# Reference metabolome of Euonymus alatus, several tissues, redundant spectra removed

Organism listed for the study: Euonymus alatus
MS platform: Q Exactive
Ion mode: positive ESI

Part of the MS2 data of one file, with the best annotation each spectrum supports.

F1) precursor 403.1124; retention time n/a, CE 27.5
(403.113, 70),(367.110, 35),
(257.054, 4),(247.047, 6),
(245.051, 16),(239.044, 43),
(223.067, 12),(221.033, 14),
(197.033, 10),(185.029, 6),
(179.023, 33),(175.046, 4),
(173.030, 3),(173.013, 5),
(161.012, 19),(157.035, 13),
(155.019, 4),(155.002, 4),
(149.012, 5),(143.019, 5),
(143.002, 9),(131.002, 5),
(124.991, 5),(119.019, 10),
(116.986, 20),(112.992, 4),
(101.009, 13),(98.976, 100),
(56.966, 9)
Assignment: No annotation.

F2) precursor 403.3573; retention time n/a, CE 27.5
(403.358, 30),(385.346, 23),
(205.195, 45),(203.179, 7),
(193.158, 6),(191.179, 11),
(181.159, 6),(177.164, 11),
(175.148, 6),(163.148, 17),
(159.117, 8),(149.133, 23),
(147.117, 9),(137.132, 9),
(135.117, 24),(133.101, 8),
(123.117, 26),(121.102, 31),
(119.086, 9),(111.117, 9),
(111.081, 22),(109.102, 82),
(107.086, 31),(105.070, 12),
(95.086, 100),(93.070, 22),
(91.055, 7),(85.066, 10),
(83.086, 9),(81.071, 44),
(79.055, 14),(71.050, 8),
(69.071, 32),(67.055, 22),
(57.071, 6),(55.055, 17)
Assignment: The ion is C27H47O2+. Estimated probability 0.99.
Peak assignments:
55.055 C4H7+
57.071 C4H9+
67.055 C5H7+
69.071 C5H9+
71.050 C4H7O+
79.055 C6H7+
81.071 C6H9+
83.086 C6H11+
85.066 C5H9O+
91.055 C7H7+
93.070 C7H9+
95.086 C7H11+
105.070 C8H9+
107.086 C8H11+
109.102 C8H13+
111.081 C7H11O+
111.117 C8H15+
119.086 C9H11+
121.102 C9H13+
123.117 C9H15+
133.101 C10H13+
135.117 C10H15+
137.132 C10H17+
147.117 C11H15+
149.133 C11H17+
159.117 C12H15+
163.148 C12H19+
177.164 C13H21+
181.159 C12H21O+
191.179 C14H23+
193.158 C13H21O+
203.179 C15H23+
205.195 C15H25+
403.358 C27H47O2+ precursor

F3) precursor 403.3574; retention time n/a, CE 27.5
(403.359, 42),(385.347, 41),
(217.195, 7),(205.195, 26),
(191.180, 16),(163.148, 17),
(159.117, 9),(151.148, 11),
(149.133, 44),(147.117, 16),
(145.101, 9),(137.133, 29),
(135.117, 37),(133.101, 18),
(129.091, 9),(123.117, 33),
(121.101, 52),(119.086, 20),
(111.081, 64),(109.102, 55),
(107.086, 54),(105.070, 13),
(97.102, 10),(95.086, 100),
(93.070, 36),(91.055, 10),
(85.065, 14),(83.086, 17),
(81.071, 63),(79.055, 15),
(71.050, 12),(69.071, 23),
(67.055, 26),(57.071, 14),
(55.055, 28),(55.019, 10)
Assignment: The ion is C27H47O2+. Estimated probability 0.99.
Peak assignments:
55.019 C3H3O+
55.055 C4H7+
57.071 C4H9+
67.055 C5H7+
69.071 C5H9+
71.050 C4H7O+
79.055 C6H7+
81.071 C6H9+
83.086 C6H11+
85.065 C5H9O+
91.055 C7H7+
93.070 C7H9+
95.086 C7H11+
97.102 C7H13+
105.070 C8H9+
107.086 C8H11+
109.102 C8H13+
111.081 C7H11O+
119.086 C9H11+
121.101 C9H13+
123.117 C9H15+
129.091 C7H13O2+
133.101 C10H13+
135.117 C10H15+
137.133 C10H17+
145.101 C11H13+
147.117 C11H15+
149.133 C11H17+
151.148 C11H19+
159.117 C12H15+
163.148 C12H19+
191.180 C14H23+
205.195 C15H25+
385.347 C27H45O+ (H2O lost)
403.359 C27H47O2+ precursor

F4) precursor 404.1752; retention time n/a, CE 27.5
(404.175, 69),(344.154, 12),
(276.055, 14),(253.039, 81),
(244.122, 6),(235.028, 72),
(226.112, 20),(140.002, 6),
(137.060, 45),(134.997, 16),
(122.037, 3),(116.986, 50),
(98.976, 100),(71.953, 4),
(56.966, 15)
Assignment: No confident match or formula.

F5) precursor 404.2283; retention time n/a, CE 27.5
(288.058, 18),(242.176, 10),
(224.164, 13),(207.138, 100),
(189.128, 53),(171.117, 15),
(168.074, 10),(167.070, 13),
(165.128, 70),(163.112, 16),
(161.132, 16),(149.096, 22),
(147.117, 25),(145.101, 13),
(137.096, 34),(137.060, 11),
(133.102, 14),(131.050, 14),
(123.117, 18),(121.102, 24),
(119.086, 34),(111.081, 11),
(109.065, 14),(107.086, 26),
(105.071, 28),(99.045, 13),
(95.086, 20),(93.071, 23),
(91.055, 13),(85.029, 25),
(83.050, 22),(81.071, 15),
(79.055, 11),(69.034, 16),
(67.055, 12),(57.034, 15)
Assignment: Ion C19H34NO8+, likely [M+NH4]+ of C19H30O8; structure open. Estimated probability 0.95.
Peak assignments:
57.034 C3H5O+
67.055 C5H7+
69.034 C4H5O+
79.055 C6H7+
81.071 C6H9+
83.050 C5H7O+
85.029 C4H5O2+
91.055 C7H7+
93.071 C7H9+
95.086 C7H11+
99.045 C5H7O2+
105.071 C8H9+
107.086 C8H11+
109.065 C7H9O+
111.081 C7H11O+
119.086 C9H11+
121.102 C9H13+
123.117 C9H15+
131.050 C9H7O+
133.102 C10H13+
137.060 C8H9O2+
137.096 C9H13O+
145.101 C11H13+
147.117 C11H15+
149.096 C10H13O+
161.132 C12H17+
163.112 C11H15O+
165.128 C11H17O+
167.070 C9H11O3+
171.117 C13H15+
189.128 C13H17O+
207.138 C13H19O2+
224.164 C13H22NO2+
242.176 C13H24NO3+
Candidates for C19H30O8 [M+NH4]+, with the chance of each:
7% CC(=O)CCC1=C(C)C(=O)C(OC2OC(CO)C(O)C(O)C2O)CC1(C)C
3% CC(=O)C=CC12OC1(C)CC(OC1OC(CO)C(O)C(O)C1O)CC2(C)C
90% other

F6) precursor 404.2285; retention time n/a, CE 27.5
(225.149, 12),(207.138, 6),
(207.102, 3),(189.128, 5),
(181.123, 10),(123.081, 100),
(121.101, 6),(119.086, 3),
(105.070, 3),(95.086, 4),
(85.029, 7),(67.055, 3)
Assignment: Ion C19H34NO8+, likely [M+NH4]+ of C19H30O8; structure open. Estimated probability 0.94.
Peak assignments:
85.029 C4H5O2+
95.086 C7H11+
121.101 C9H13+
123.081 C8H11O+
181.123 C11H17O2+
189.128 C13H17O+
207.138 C13H19O2+
225.149 C13H21O3+
Candidates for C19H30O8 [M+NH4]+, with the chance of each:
7% CC1=CC(=O)CC(C)(C)C1C1OC1C(C)OC1OC(CO)C(O)C(O)C1O (in silico)
6% CC(=O)CCC1=C(C)C(=O)C(OC2OC(CO)C(O)C(O)C2O)CC1(C)C
87% other

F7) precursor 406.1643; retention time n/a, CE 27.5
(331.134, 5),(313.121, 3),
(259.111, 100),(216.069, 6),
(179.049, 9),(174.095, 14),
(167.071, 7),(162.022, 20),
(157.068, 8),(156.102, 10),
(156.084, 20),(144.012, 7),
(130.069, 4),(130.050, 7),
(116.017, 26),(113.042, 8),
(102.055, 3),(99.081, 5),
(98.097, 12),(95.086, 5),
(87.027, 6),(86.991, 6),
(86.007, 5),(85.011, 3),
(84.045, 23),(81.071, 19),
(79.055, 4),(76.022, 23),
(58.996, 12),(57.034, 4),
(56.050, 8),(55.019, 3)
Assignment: Ion C16H28N3O7S+, likely [M+H]+ of C16H27N3O7S; structure open. Estimated probability 0.93.
Peak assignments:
56.050 C3H6N+
57.034 C3H5O+
58.996 C2H3S+
76.022 C2H6NS+
81.071 C6H9+
84.045 C4H6NO+
86.007 C3H4NS+
86.991 C3H3OS+
87.027 C4H7S+
95.086 C7H11+
98.097 C6H12N+
99.081 C6H11O+
113.042 C6H9S+
116.017 C4H6NOS+
130.050 C5H8NO3+
144.012 C5H6NO2S+
156.084 C8H14NS+
156.102 C8H14NO2+
157.068 C8H13OS+
162.022 C5H8NO3S+
167.071 C9H11O3+
174.095 C8H16NOS+
179.049 C5H11N2O3S+
259.111 C11H19N2O3S+
331.134 C14H23N2O5S+ (C2H5NO2 lost)
Candidates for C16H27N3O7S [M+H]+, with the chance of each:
30% CCCC(CC=O)SCC(NC(=O)CCC(N)C(=O)O)C(=O)NCC(=O)O
70% other

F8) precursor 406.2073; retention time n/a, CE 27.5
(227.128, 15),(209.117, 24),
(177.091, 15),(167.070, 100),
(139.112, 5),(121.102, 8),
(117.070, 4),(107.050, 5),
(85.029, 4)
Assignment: Ion C18H32NO9+, likely [M+NH4]+ of C18H28O9; structure open. Estimated probability 0.99.
Peak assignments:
107.050 C7H7O+
121.102 C9H13+
139.112 C9H15O+
167.070 C9H11O3+
177.091 C11H13O2+
209.117 C12H17O3+
227.128 C12H19O4+
